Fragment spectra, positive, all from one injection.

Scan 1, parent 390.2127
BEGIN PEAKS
1) 83.049 : 46 [C5H7O+]
2) 101.060 : 56 [C5H9O2+]
3) 111.044 : 172 [C6H7O2+]
4) 129.055 : 100 [C6H9O3+]
5) 147.065 : 40 [C6H11O4+]
6) 155.070 : 368 [C8H11O3+]
7) 173.081 : 999 [C8H13O4+]
8) 227.128 : 78 [C12H19O4+ (C6H13NO4 lost)]
9) 245.139 : 57 [C12H21O5+ (C6H11NO3 lost)]
10) 373.186 : 904 [C18H29O8+ (NH3 lost)]
END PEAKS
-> Ion C18H32NO8+, likely [M+NH4]+ of C18H28O8; structure open. (p = 1.00). RT = 531 s.
Chance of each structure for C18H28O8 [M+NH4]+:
- O=C1CCCCC(=O)OCCOC(=O)CCCCC(=O)OCCCCO1 (in silico): 11%
- something else: 89%

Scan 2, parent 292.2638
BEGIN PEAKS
1) 121.065 : 23
2) 135.080 : 51 [C9H11O+ (C10H23N lost)]
3) 135.117 : 20
4) 149.096 : 67 [C10H13O+ (C9H21N lost)]
5) 163.112 : 606 [C11H15O+ (C8H19N lost)]
6) 177.128 : 82 [C12H17O+ (C7H17N lost)]
7) 191.143 : 141 [C13H19O+ (C6H15N lost)]
8) 247.206 : 999 [C17H27O+ (C2H7N lost)]
9) 275.168 : 35
10) 292.264 : 699 [C19H34NO+ (precursor)]
END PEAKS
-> Ion formula C19H34NO+; adduct and structure open. Likely class: Benzene and substituted derivatives. (p = 1.00). RT = 539 s

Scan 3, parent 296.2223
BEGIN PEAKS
1) 81.070 : 94 [C6H9+]
2) 95.086 : 69 [C7H11+]
3) 96.081 : 80 [C6H10N+]
4) 98.097 : 126 [C6H12N+ (C11H18O3 lost)]
5) 114.091 : 128 [C6H12NO+ (C11H18O2 lost)]
6) 126.091 : 186 [C7H12NO+ (C10H18O2 lost)]
7) 165.128 : 222 [C11H17O+ (C6H13NO2 lost)]
8) 250.217 : 73 [C16H28NO+ (CH2O2 lost)]
9) 278.212 : 999 [C17H28NO2+ (H2O lost)]
10) 296.223 : 110 [C17H30NO3+ (precursor)]
END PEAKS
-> Ion formula C17H30NO3+; adduct and structure open. (p = 1.00). RT = 564 s

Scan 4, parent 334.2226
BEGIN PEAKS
1) 101.060 : 263 [C5H9O2+]
2) 111.044 : 999 [C6H7O2+]
3) 115.075 : 536 [C6H11O2+]
4) 129.055 : 545 [C6H9O3+]
5) 139.112 : 538 [C9H15O+ (C7H17NO5 lost)]
6) 143.070 : 665 [C7H11O3+ (C9H21NO3 lost)]
7) 147.065 : 218 [C6H11O4+ (C10H21NO2 lost)]
8) 161.081 : 679 [C7H13O4+ (C9H19NO2 lost)]
9) 171.138 : 287 [C10H19O2+ (C6H13NO4 lost)]
10) 317.198 : 278
END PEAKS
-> Ion formula C16H32NO6+; adduct and structure open. (p = 0.99). RT = 563 s

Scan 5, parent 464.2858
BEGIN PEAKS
1) 97.101 : 321 [C7H13+]
2) 125.096 : 492 [C8H13O+]
3) 171.102 : 136 [C9H15O3+]
4) 189.112 : 316 [C9H17O4+]
5) 203.128 : 182 [C10H19O4+]
6) 227.128 : 999 [C12H19O4+]
7) 245.139 : 356 [C12H21O5+]
8) 259.154 : 259 [C13H23O5+]
9) 329.160 : 170
10) 429.249 : 830 [C22H37O8+ (H2O + NH3 lost)]
END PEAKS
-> Ion C22H42NO9+, likely [M+NH4]+ of C22H38O9; structure open. (p = 1.00). RT = 565 s.
Chance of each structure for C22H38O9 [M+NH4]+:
- COC(=O)CCCCCCCC(=O)OCC(O)COC(=O)CCCCCCCC(=O)O (in silico): 5%
- COC(=O)CCCCCCCC(=O)OC(CO)COC(=O)CCCCCCCC(=O)O (in silico): 4%
- COC(=O)CCCCCCCC(=O)OCC(CO)OC(=O)CCCCCCCC(=O)O (in silico): 4%
- something else: 87%

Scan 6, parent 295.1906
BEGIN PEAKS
1) 98.984 : 319
2) 105.070 : 403 [C8H9+ (C9H18O4 lost)]
3) 107.086 : 999 [C8H11+ (C9H16O4 lost)]
4) 109.065 : 485 [C7H9O+ (C10H18O3 lost)]
5) 121.101 : 330 [C9H13+ (C8H14O4 lost)]
6) 131.086 : 683 [C10H11+ (C7H16O4 lost)]
7) 149.096 : 829 [C10H13O+ (C7H14O3 lost)]
8) 167.107 : 278 [C10H15O2+ (C7H12O2 lost)]
9) 263.165 : 327 [C16H23O3+ (CH4O lost)]
10) 295.189 : 326 [C17H27O4+ (precursor)]
END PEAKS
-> Ion formula C17H27O4+; adduct and structure open. (p = 1.00). RT = 556 s

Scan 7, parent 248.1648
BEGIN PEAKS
1) 98.097 : 352 [C6H12N+ (C9H10O2 lost)]
2) 114.091 : 84 [C6H12NO+ (C9H10O lost)]
3) 126.091 : 999 [C7H12NO+ (C8H10O lost)]
4) 135.081 : 313 [C9H11O+ (C6H11NO lost)]
5) 248.164 : 37 [C15H22NO2+ (precursor)]
END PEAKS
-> Ion formula C15H22NO2+; adduct and structure open. (p = 0.99). RT = 522 s

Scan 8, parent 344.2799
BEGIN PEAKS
1) 81.070 : 128 [C6H9+]
2) 95.086 : 155 [C7H11+]
3) 175.148 : 107 [C13H19+ (C6H19NO4 lost)]
4) 177.164 : 205 [C13H21+ (C6H17NO4 lost)]
5) 195.175 : 175 [C13H23O+ (C6H15NO3 lost)]
6) 210.185 : 269 [C13H24NO+ (C6H14O3 lost)]
7) 212.201 : 204 [C13H26NO+ (C6H12O3 lost)]
8) 213.185 : 117 [C13H25O2+ (C6H13NO2 lost)]
9) 228.196 : 98 [C13H26NO2+ (C6H12O2 lost)]
10) 230.212 : 999 [C13H28NO2+ (C6H10O2 lost)]
END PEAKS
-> Ion formula C19H38NO4+; adduct and structure open. (p = 0.96). RT = 560 s

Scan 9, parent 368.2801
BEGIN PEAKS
1) 99.044 : 238 [C5H7O2+]
2) 103.076 : 999 [C5H11O2+]
3) 245.191 : 285
4) 269.191 : 243 [C19H25O+ (C2H13NO3 lost)]
5) 287.201 : 904 [C19H27O2+ (C2H11NO2 lost)]
6) 305.212 : 695 [C19H29O3+ (C2H9NO lost)]
7) 315.197 : 277
8) 333.170 : 295
9) 333.207 : 373
10) 351.217 : 236
END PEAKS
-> Ion formula C21H38NO4+; adduct and structure open. (p = 0.98). RT = 522 s

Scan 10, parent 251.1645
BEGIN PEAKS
1) 107.086 : 448 [C8H11+ (C7H12O3 lost)]
2) 109.101 : 823 [C8H13+ (C7H10O3 lost)]
3) 131.086 : 419 [C10H11+ (C5H12O3 lost)]
4) 133.101 : 731 [C10H13+ (C5H10O3 lost)]
5) 147.117 : 436 [C11H15+ (C4H8O3 lost)]
6) 173.133 : 792 [C13H17+ (C2H6O3 lost)]
7) 175.112 : 598 [C12H15O+ (C3H8O2 lost)]
8) 191.143 : 746 [C13H19O+ (C2H4O2 lost)]
9) 233.154 : 999 [C15H21O2+ (H2O lost)]
10) 251.165 : 513 [C15H23O3+ (precursor)]
END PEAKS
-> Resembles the [M+H-H2O]+ spectrum of Walleminone (C=C1CC(O)C(O)C(C)C(=O)CC2C1CC2(C)C, m/z 235.1693); the precursor differs by +O. Ion formula C15H23O3+. The link is tentative. RT = 525 s

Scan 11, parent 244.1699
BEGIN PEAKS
1) 98.097 : 267 [C6H12N+ (C10H10O lost)]
2) 126.091 : 999 [C7H12NO+ (C9H10 lost)]
3) 131.086 : 44 [C10H11+ (C6H11NO lost)]
4) 244.170 : 234 [C16H22NO+ (precursor)]
END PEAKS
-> Ion formula C16H22NO+; adduct and structure open. (p = 0.98). RT = 541 s

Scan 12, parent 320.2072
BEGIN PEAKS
1) 97.101 : 290 [C7H13+]
2) 111.044 : 999 [C6H7O2+]
3) 115.076 : 514 [C6H11O2+]
4) 125.096 : 466 [C8H13O+ (C7H17NO5 lost)]
5) 129.055 : 552 [C6H9O3+ (C9H21NO3 lost)]
6) 143.071 : 798 [C7H11O3+ (C8H19NO3 lost)]
7) 143.107 : 238 [C8H15O2+ (C7H15NO4 lost)]
8) 157.123 : 302 [C9H17O2+ (C6H13NO4 lost)]
9) 161.081 : 959 [C7H13O4+ (C8H17NO2 lost)]
10) 303.182 : 222
END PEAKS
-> Ion formula C15H30NO6+; adduct and structure open. (p = 1.00). RT = 524 s

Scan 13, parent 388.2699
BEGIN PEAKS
1) 95.086 : 881 [C7H11+]
2) 113.096 : 685 [C7H13O+]
3) 135.081 : 999 [C9H11O+]
4) 175.112 : 769 [C12H15O+]
5) 193.123 : 563 [C12H17O2+ (C8H21NO4 lost)]
6) 275.201 : 504 [C18H27O2+ (C2H11NO4 lost)]
7) 303.196 : 811 [C19H27O3+ (CH11NO3 lost)]
8) 317.212 : 466 [C20H29O3+ (H9NO3 lost)]
9) 321.206 : 705 [C19H29O4+ (CH9NO2 lost)]
10) 353.233 : 402 [C20H33O5+ (H2O + NH3 lost)]
END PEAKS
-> Ion C20H38NO6+, likely [M+NH4]+ of C20H34O6; structure open. (p = 0.96). RT = 542 s

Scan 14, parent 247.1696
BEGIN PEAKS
1) 115.076 : 999 [C6H11O2+ (C10H12 lost)]
2) 124.087 : 182
3) 147.080 : 88 [C10H11O+ (C6H12O lost)]
4) 159.117 : 87 [C12H15+ (C4H8O2 lost)]
5) 173.096 : 105 [C12H13O+ (C4H10O lost)]
6) 187.112 : 176 [C13H15O+ (C3H8O lost)]
7) 189.128 : 137 [C13H17O+ (C3H6O lost)]
8) 229.123 : 219
9) 229.159 : 170 [C16H21O+ (H2O lost)]
10) 247.170 : 726 [C16H23O2+ (precursor)]
END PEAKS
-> Ion formula C16H23O2+; adduct and structure open. (p = 1.00). RT = 539 s

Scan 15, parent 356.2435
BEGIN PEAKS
1) 98.097 : 52 [C6H12N+]
2) 107.086 : 48 [C8H11+]
3) 109.101 : 84 [C8H13+]
4) 117.055 : 51 [C5H9O3+]
5) 121.101 : 39
6) 125.097 : 47 [C8H13O+]
7) 126.092 : 175 [C7H12NO+]
8) 154.123 : 999 [C9H16NO+]
9) 172.133 : 472 [C9H18NO2+ (C10H16O3 lost)]
10) 275.201 : 41 [C18H27O2+ (CH7NO3 lost)]
END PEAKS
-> Ion C19H34NO5+, likely [M+H]+ of C19H33NO5; structure open. (p = 0.88). RT = 523 s

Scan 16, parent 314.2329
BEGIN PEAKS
1) 98.097 : 197
2) 111.044 : 282 [C6H7O2+]
3) 114.092 : 233
4) 121.101 : 140 [C9H13+ (C8H19NO4 lost)]
5) 126.091 : 999
6) 219.139 : 191 [C14H19O2+ (C3H13NO2 lost)]
7) 233.154 : 123 [C15H21O2+ (C2H11NO2 lost)]
8) 237.149 : 195 [C14H21O3+ (C3H11NO lost)]
9) 261.185 : 96 [C17H25O2+ (2 H2O + NH3 lost)]
10) 279.195 : 122 [C17H27O3+ (H2O + NH3 lost)]
END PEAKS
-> Ion formula C17H32NO4+; adduct and structure open. (p = 0.91). RT = 526 s

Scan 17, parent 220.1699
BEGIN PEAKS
1) 85.065 : 12
2) 91.055 : 12
3) 95.049 : 11
4) 105.070 : 162 [C8H9+ (C6H13NO lost)]
5) 119.086 : 323 [C9H11+ (C5H11NO lost)]
6) 147.081 : 16 [C10H11O+ (C4H11N lost)]
7) 160.120 : 13
8) 162.037 : 14
9) 192.148 : 12
10) 220.170 : 999 [C14H22NO+ (precursor)]
END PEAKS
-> Ion formula C14H22NO+; adduct and structure open. (p = 1.00). RT = 557 s

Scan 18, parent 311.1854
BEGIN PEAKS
1) 107.086 : 380 [C8H11+]
2) 109.065 : 391 [C7H9O+]
3) 121.102 : 454 [C9H13+ (C8H14O5 lost)]
4) 135.044 : 447 [C8H7O2+ (C9H20O3 lost)]
5) 153.055 : 999 [C8H9O3+ (C9H18O2 lost)]
6) 165.091 : 398 [C10H13O2+ (C7H14O3 lost)]
7) 225.112 : 559 [C12H17O4+ (C5H10O lost)]
8) 237.112 : 757 [C13H17O4+ (C4H10O lost)]
9) 255.123 : 763 [C13H19O5+ (C4H8 lost)]
10) 311.183 : 654 [C17H27O5+ (precursor)]
END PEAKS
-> Ion formula C17H27O5+; adduct and structure open. (p = 0.99). RT = 531 s

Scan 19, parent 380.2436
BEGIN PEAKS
1) 85.065 : 632 [C5H9O+]
2) 149.060 : 427 [C9H9O2+]
3) 199.112 : 439 [C14H15O+ (C7H19NO4 lost)]
4) 257.175 : 368 [C14H25O4+ (C7H9NO lost)]
5) 285.150 : 634
6) 303.161 : 378
7) 317.176 : 999 [C19H25O4+ (C2H9NO lost)]
8) 331.155 : 418
9) 345.209 : 448
10) 363.180 : 364
END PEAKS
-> Ion formula C21H34NO5+; adduct and structure open. (p = 0.98). RT = 554 s

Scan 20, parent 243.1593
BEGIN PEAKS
1) 81.070 : 148 [C6H9+ (C7H14O4 lost)]
2) 105.070 : 118 [C8H9+ (C5H14O4 lost)]
3) 147.117 : 728 [C11H15+ (C2H8O4 lost)]
4) 157.101 : 120 [C12H13+ (CH10O4 lost)]
5) 165.128 : 325 [C11H17O+ (C2H6O3 lost)]
6) 175.112 : 183 [C12H15O+ (CH8O3 lost)]
7) 193.123 : 132 [C12H17O2+ (CH6O2 lost)]
8) 225.128 : 124
9) 226.081 : 620
10) 229.144 : 999 [C12H21O4+ (CH2 lost)]
END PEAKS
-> Ion C13H23O4+, likely [M+H]+ of C13H22O4; structure open. (p = 0.93). RT = 544 s

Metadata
Source given for the study: environmental samples
MS platform: Q Exactive
Material: reef water dissolved organic matter
Setting: coral reef
Data set: Moorea2021 Diel PearlJam Recharge
Accession: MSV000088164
